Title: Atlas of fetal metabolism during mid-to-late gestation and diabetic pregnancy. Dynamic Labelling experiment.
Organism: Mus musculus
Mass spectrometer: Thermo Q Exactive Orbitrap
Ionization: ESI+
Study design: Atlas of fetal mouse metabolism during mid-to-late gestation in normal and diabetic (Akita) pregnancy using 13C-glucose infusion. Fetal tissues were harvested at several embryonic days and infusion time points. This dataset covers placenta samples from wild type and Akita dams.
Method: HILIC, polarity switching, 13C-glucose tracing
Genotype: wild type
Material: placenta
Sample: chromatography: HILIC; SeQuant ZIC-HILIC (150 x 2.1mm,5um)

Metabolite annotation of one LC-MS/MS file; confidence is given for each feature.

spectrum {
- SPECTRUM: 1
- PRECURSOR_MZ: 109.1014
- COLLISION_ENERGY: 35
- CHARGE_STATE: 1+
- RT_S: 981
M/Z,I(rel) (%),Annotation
67.055,100,C5H7+
72.093,9,
77.072,8,
81.071,33,C6H9+
83.870,8,
109.102,95,precursor
}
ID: The ion is C8H13+.

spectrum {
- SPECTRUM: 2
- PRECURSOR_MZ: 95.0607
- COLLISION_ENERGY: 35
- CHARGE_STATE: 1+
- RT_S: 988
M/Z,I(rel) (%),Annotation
54.035,1,C3H4N+
55.016,1,
65.053,1,
67.055,7,
68.050,14,C4H6N+
93.070,1,
95.061,100,precursor
}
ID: C5H7N2+; most likely C5H6N2 as [M+H]+. No structure assigned.
Candidates for C5H6N2 [M+H]+, with the chance of each: 2-methylpyrazine, Cc1cnccn1, p=0.37; something else, p=0.63

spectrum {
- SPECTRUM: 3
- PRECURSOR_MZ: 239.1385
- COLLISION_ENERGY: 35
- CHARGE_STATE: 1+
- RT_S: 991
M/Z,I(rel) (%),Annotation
91.055,4,C7H7+
148.113,6,C10H14N+
165.139,14,C10H17N2+
166.123,6,C10H16NO+
176.107,10,C11H14NO+
191.927,4,
193.134,100,C11H17N2O+
212.128,11,C11H18NO3+
221.128,7,C12H17N2O2+
239.138,21,precursor
}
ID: The ion is C12H19N2O3+.
Candidates for C12H18N2O3 [M+H]+, with the chance of each: O=C(O)C1C2CNCC(C2)C2CCCC(=O)N21, p=0.04; 2-amino-6-(2-formyl-5-methylpyrrol-1-yl)hexanoic acid, Cc1ccc(C=O)n1CCCCC(N)C(=O)O (in silico), p=0.04; O=C(O)C1CC2(CN1)CC1(CCCC1)NC2=O, p=0.03; something else, p=0.89

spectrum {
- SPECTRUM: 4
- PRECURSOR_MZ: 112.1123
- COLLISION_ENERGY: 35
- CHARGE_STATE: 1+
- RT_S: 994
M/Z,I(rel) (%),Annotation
67.055,7,C5H7+
95.061,10,
95.086,60,C7H11+
112.112,100,precursor
}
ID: The ion is C7H14N+.

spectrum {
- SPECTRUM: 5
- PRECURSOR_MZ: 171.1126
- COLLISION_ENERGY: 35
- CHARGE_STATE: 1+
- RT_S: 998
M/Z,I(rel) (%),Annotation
72.045,13,C3H6NO+
83.086,5,C6H11+
89.071,22,C3H9N2O+
125.107,69,C7H13N2+
171.113,100,precursor
}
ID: The ion is C8H15N2O2+.

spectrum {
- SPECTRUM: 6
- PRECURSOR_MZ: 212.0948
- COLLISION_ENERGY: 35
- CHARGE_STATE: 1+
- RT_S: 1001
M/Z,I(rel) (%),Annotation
58.066,1,C3H8N+
59.050,1,C3H7O+
72.081,4,C4H10N+
90.092,12,C4H12NO+
123.011,7,C3H7O3S+
164.037,1,C5H10NO3S+
168.069,4,C5H14NO3S+
212.095,100,precursor
}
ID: The ion is C7H18NO4S+.

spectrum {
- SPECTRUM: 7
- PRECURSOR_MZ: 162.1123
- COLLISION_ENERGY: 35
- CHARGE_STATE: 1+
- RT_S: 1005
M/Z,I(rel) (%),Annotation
60.082,13,C3H10N+
85.084,8,
102.092,10,C5H12NO+
103.040,20,C4H7O3+
162.113,100,precursor
}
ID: The ion is C7H16NO3+.

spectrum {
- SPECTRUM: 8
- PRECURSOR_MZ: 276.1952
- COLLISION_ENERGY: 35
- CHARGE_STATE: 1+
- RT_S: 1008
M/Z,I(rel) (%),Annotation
57.071,8,C4H9+
177.128,10,C12H17O+
217.159,5,C15H21O+
233.190,17,C16H25O+
234.185,100,C15H24NO+
}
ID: The ion is C17H26NO2+.

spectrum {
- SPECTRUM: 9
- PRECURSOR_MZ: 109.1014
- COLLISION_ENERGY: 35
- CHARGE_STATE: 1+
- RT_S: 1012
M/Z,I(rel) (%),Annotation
67.055,79,C5H7+
69.939,9,
81.070,24,C6H9+
87.893,10,
109.101,100,precursor
}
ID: The ion is C8H13+.

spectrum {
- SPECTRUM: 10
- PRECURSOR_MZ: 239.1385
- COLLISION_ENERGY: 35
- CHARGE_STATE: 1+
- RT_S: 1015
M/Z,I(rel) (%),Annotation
148.112,9,C10H14N+
165.139,20,C10H17N2+
166.123,10,C10H16NO+
176.108,10,C11H14NO+
193.134,100,C11H17N2O+
212.127,20,C11H18NO3+
239.138,24,precursor
}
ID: The ion is C12H19N2O3+.
Candidates for C12H18N2O3 [M+H]+, with the chance of each: O=C(O)C1C2CNCC(C2)C2CCCC(=O)N21, p=0.04; 2-amino-6-(2-formyl-5-methylpyrrol-1-yl)hexanoic acid, Cc1ccc(C=O)n1CCCCC(N)C(=O)O (in silico), p=0.04; O=C(O)C1CC2(CN1)CC1(CCCC1)NC2=O, p=0.03; something else, p=0.89

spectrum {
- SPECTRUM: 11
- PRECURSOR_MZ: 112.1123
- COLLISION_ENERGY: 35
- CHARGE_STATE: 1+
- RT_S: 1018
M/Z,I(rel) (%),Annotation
67.055,6,C5H7+
95.061,10,
95.086,59,C7H11+
112.112,100,precursor
}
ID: The ion is C7H14N+.

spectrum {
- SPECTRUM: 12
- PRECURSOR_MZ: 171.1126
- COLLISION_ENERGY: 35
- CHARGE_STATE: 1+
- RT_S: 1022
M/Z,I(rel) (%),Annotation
72.045,10,C3H6NO+
83.086,3,C6H11+
89.071,17,C3H9N2O+
114.092,3,C6H12NO+
125.107,58,C7H13N2+
126.091,4,C7H12NO+
154.086,3,C8H12NO2+
171.113,100,precursor
}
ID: The ion is C8H15N2O2+.

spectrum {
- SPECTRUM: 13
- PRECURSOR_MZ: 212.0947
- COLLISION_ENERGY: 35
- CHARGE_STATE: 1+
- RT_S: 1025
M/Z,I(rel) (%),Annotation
58.066,1,C3H8N+
72.081,4,C4H10N+
90.092,13,C4H12NO+
123.011,8,C3H7O3S+
141.021,1,C3H9O4S+
164.037,1,C5H10NO3S+
168.069,4,C5H14NO3S+
212.095,100,precursor
}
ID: The ion is C7H18NO4S+. Class: Organic sulfonic acids and derivatives.

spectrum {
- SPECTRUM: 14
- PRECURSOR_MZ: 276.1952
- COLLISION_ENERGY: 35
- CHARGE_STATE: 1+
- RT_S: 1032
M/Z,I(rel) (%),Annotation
57.071,7,C4H9+
161.096,6,C11H13O+
177.128,8,C12H17O+
217.159,5,C15H21O+
233.190,17,C16H25O+
234.185,100,C15H24NO+
}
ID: The ion is C17H26NO2+.

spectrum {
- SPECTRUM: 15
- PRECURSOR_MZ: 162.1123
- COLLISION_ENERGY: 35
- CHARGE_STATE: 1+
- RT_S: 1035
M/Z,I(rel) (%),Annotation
60.081,11,C3H10N+
76.076,7,C3H10NO+
101.108,7,
102.092,8,C5H12NO+
103.039,17,C4H7O3+
162.112,100,precursor
}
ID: The ion is C7H16NO3+.

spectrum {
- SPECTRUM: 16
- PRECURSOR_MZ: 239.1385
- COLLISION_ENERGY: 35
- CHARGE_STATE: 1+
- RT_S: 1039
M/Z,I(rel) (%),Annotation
109.974,4,
113.110,5,
165.138,22,C10H17N2+
166.122,8,C10H16NO+
176.107,6,C11H14NO+
193.134,100,C11H17N2O+
212.129,14,C11H18NO3+
239.139,16,precursor
}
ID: The ion is C12H19N2O3+.
Candidates for C12H18N2O3 [M+H]+, with the chance of each: O=C(O)C1C2CNCC(C2)C2CCCC(=O)N21, p=0.04; 2-amino-6-(2-formyl-5-methylpyrrol-1-yl)hexanoic acid, Cc1ccc(C=O)n1CCCCC(N)C(=O)O (in silico), p=0.04; O=C(O)C1CC2(CN1)CC1(CCCC1)NC2=O, p=0.03; something else, p=0.89

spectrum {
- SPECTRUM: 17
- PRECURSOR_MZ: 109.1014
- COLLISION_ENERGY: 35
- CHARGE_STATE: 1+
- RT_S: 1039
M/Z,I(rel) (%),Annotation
67.055,97,C5H7+
79.055,15,C6H7+
81.070,40,C6H9+
93.059,11,
109.101,100,precursor
}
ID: The ion is C8H13+.

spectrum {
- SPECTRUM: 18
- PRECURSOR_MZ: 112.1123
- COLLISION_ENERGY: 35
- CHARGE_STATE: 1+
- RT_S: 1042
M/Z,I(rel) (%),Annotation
67.055,6,C5H7+
95.061,12,
95.086,63,C7H11+
112.112,100,precursor
}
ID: The ion is C7H14N+.

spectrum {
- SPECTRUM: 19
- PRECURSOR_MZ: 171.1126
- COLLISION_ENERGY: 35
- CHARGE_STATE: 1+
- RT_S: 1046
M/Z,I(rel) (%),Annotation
72.045,13,C3H6NO+
83.086,5,C6H11+
89.071,21,C3H9N2O+
114.092,3,C6H12NO+
125.107,64,C7H13N2+
126.091,3,C7H12NO+
154.086,4,C8H12NO2+
171.113,100,precursor
}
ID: The ion is C8H15N2O2+.

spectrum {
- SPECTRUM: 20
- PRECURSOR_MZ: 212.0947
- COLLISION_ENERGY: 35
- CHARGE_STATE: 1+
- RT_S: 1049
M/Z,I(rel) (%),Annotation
58.066,1,C3H8N+
59.050,1,C3H7O+
72.081,5,C4H10N+
90.092,13,C4H12NO+
123.011,8,C3H7O3S+
164.038,1,C5H10NO3S+
168.069,5,C5H14NO3S+
212.095,100,precursor
}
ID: The ion is C7H18NO4S+. Class: Organic sulfonic acids and derivatives.
